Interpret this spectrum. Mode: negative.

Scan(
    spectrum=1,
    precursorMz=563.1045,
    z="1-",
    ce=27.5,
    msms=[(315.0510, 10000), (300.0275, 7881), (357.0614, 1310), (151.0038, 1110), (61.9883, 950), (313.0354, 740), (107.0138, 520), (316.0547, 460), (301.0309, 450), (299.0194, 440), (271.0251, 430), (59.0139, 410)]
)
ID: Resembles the [M-H]- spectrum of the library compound (COc1c(-c2ccc(O)c(OC3OC(CO)C(O)C(O)C3O)c2)oc2cc(O)cc(O)c2c1=O, m/z 477.1038); the precursor differs by +C3H2O3. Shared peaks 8, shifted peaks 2. Formula C25H24O15, [M-H]-. The link is tentative. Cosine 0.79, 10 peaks.
Peak assignments: 315.0510 C16H11O7- | 313.0354 C16H9O7- | 300.0275 C15H8O7-•

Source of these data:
Source given for the study: Zanthoxylum armatum
MS platform: Q Exactive
Data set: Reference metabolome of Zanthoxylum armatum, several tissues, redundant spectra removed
